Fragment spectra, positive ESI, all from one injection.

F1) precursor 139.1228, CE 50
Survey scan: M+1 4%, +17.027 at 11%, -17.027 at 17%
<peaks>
70.0654|7 C4H8N+
92.1104|9
98.0962|14 C6H12N+
111.0915|13 C6H11N2+
121.0398|12
139.1227|100 C8H15N2+ precursor
</peaks>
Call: Ion formula C8H15N2+; adduct and structure open. It comes off at 71 s.

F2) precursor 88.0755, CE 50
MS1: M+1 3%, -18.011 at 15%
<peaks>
42.0340|7 C2H4N+
43.0179|22 C2H3O+
43.0541|10 C3H7+
70.0650|62 C4H8N+
71.0490|8 C4H7O+
88.0756|100 C4H10NO+ precursor
</peaks>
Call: Ion formula C4H10NO+; adduct and structure open. It comes off at 66 s.

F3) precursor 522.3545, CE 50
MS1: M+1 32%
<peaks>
60.0806|16 C3H10N+
71.0731|4
86.0963|52 C5H12N+
98.9845|4
104.1068|67 C5H14NO+
124.9996|29 C2H6O4P+
184.0731|100 C5H15NO4P+
504.3438|4
522.3508|3 C26H53NO7P+ precursor
</peaks>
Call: Lipid: LPC 18:1 (C26H52NO7P, [M+H]+). It comes off at 58 s.

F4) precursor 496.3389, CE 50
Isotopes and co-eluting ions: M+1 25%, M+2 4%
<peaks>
60.0807|14 C3H10N+
71.0729|5
86.0963|44 C5H12N+
104.1068|67 C5H14NO+
124.9996|24 C2H6O4P+
184.0731|100 C5H15NO4P+
478.3283|5 C24H49NO6P+
496.3392|5 C24H51NO7P+ precursor
</peaks>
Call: Level 3: LPC 16:0 | C24H50NO7P | [M+H]+. It comes off at 57 s.

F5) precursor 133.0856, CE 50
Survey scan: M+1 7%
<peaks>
42.0338|26
45.0333|100 C2H5O+
128.1590|12
</peaks>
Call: Ion formula C6H13O3+; adduct and structure open. Possibly formed in the source. It comes off at 62 s.

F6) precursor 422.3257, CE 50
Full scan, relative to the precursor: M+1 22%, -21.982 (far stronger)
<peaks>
60.0807|20 C3H10N+
67.0543|24 C5H7+
81.0700|22 C6H9+
85.0283|100 C4H5O2+
95.0857|14 C7H11+
109.1010|8 C8H13+
140.9158|7
144.1023|8 C7H14NO2+
243.1020|7
422.3299|18 C25H44NO4+ precursor
</peaks>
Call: Ion formula C25H44NO4+; adduct and structure open. Class: Fatty Acyls. It comes off at 55 s.

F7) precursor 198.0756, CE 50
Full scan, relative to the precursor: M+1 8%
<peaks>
65.0390|22 C5H5+
67.0543|34 C5H7+
73.0629|21
92.0493|53 C6H6N+
120.0446|37 C7H6NO+
128.1328|22
138.0553|100 C7H8NO2+
152.0708|73 C8H10NO2+
155.9255|20
166.0513|24
180.0664|45 C9H10NO3+
</peaks>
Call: Ion C9H12NO4+, likely [M+H]+ of C9H11NO4; structure open. It comes off at 62 s.

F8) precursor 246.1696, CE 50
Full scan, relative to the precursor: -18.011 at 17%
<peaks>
71.9639|17
85.0283|100 C4H5O2+
124.8480|21
143.9659|17
</peaks>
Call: Ion formula C12H24NO4+; adduct and structure open. It comes off at 68 s.

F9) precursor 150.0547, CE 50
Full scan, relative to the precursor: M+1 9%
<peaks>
53.0385|7 C4H5+
65.0385|5 C5H5+
67.0542|30 C5H7+
77.0384|2
79.0539|3 C6H7+
94.0650|54 C6H8N+
106.0650|13 C7H8N+
122.0599|31 C7H8NO+
150.0548|100 C8H8NO2+ precursor
</peaks>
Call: Ion formula C8H8NO2+; adduct and structure open. Class: Pyridines and derivatives. It comes off at 64 s.

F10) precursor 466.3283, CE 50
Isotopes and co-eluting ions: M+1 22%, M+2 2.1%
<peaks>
57.0336|4
60.0806|17 C3H10N+
61.9165|4
71.0730|17
86.0963|100 C5H12N+
98.9841|11 H4O4P+
104.1069|96 C5H14NO+
124.9996|72 C2H6O4P+
168.9433|4
181.0260|20 C5H10O5P+
184.0731|48 C5H15NO4P+
240.0993|16 C8H19NO5P+
466.3292|57 C23H49NO6P+ precursor
</peaks>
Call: [M+H]+ of LPC O-15:1, C23H48NO6P. It comes off at 58 s.

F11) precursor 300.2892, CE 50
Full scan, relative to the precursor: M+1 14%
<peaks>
57.0698|27 C4H9+
58.0652|44 C3H8N+
71.0856|14 C5H11+
89.0599|44
95.9185|13
104.0707|26 C4H10NO2+
132.1012|13 C6H14NO2+
134.1012|10
210.1885|11
300.2896|100 C18H38NO2+ precursor
</peaks>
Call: Ion formula C18H38NO2+; adduct and structure open. Class: Carboxylic acids and derivatives. Possibly formed in the source. It comes off at 56 s.

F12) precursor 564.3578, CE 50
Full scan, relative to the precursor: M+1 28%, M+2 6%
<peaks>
87.0442|13 C4H7O2+
89.0596|100 C4H9O2+
104.1073|6
115.0562|8
133.0859|33 C6H13O3+
177.1104|6
223.1987|4
287.0999|5
423.0844|5
</peaks>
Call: C24H50O13, seen as [M+NH4]+; assigned to dodecaethylene glycol, OCCOCCOCCOCCOCCOCCOCCOCCOCCOCCOCCOCCO. Class: Organooxygen compounds. It comes off at 57 s.
Candidates for C24H50O13 [M+NH4]+, with the chance of each: 0.94 dodecaethylene glycol, OCCOCCOCCOCCOCCOCCOCCOCCOCCOCCOCCOCCO | 0.06 other

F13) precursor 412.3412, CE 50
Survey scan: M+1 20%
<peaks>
60.0808|10 C3H10N+
85.0282|100 C4H5O2+
95.0860|5 C7H11+
144.1026|5 C7H14NO2+
152.9442|4
166.0529|4
235.2388|4
253.7879|4
256.9259|4
412.3427|15 C24H46NO4+ precursor
</peaks>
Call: Ion formula C24H46NO4+; adduct and structure open. Class: Fatty Acyls. It comes off at 55 s.

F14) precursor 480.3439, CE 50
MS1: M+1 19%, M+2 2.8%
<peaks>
60.0808|14 C3H10N+
71.0728|18
86.0964|100 C5H12N+
104.1069|81 C5H14NO+
113.1312|8
124.9994|61 C2H6O4P+
181.0264|9 C5H10O5P+
184.0735|35 C5H15NO4P+
240.1000|15 C8H19NO5P+
480.3424|52 C24H51NO6P+ precursor
</peaks>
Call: Ion formula C24H51NO6P+; adduct and structure open. Class: Glycerophospholipids. It comes off at 58 s.

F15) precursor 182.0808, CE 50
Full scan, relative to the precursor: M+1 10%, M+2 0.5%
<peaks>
67.0541|6 C5H7+
94.0652|17 C6H8N+
106.0652|5 C7H8N+
122.0600|13 C7H8NO+
150.0548|100 C8H8NO2+
</peaks>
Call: Ion C9H12NO3+, likely [M+H]+ of C9H11NO3; structure open. It comes off at 64 s.
Candidates for C9H11NO3 [M+H]+, with the chance of each: 0.13 3-hydroxy-5-(methoxymethyl)-2-methylpyridine-4-carbaldehyde, COCc1cnc(C)c(O)c1C=O | 0.07 1-methoxy-6-methyl-1,3-dihydrofuro[3,4-c]pyridin-7-ol, COC1OCc2cnc(C)c(O)c21 | 0.80 other

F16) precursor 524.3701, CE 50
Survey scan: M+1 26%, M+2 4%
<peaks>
57.0697|3
60.0807|18 C3H10N+
71.0728|6
86.0962|58 C5H12N+
98.9838|4
104.1068|74 C5H14NO+
124.9996|35 C2H6O4P+
184.0730|100 C5H15NO4P+
506.3603|4 C26H53NO6P+
524.3708|4 C26H55NO7P+ precursor
</peaks>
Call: LPC 18:0, C26H54NO7P, [M+H]+; lysophosphatidylcholine by its class-specific fragments. Branching and the place of the chain on the backbone are not determined. It comes off at 57 s.

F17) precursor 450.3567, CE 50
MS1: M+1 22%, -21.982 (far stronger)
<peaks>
60.0808|16 C3H10N+
67.0542|25 C5H7+
70.0650|20 C4H8N+
81.0697|16 C6H9+
85.0284|100 C4H5O2+
95.0853|19 C7H11+
106.9666|9
111.0458|9
300.2900|14 C18H38NO2+
340.2687|9
344.3174|28
</peaks>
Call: Ion formula C27H48NO4+; adduct and structure open. Class: Fatty Acyls. It comes off at 54 s.

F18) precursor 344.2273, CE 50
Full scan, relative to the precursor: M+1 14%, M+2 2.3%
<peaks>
85.0281|5 C4H5O2+
87.0441|5 C4H7O2+
89.0596|100 C4H9O2+
115.0563|7
133.0859|42 C6H13O3+
177.1123|8 C8H17O4+
241.2362|8
327.2031|3
</peaks>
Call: C14H30O8, seen as [M+NH4]+; assigned to heptaethylene glycol, OCCOCCOCCOCCOCCOCCOCCO. Class: Organooxygen compounds. It comes off at 57 s.
Candidates for C14H30O8 [M+NH4]+, with the chance of each: 0.93 heptaethylene glycol, OCCOCCOCCOCCOCCOCCOCCO | 0.07 other

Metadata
MS platform: Thermo Orbitrap Exploris 240
Run type: pooled QC
Sample: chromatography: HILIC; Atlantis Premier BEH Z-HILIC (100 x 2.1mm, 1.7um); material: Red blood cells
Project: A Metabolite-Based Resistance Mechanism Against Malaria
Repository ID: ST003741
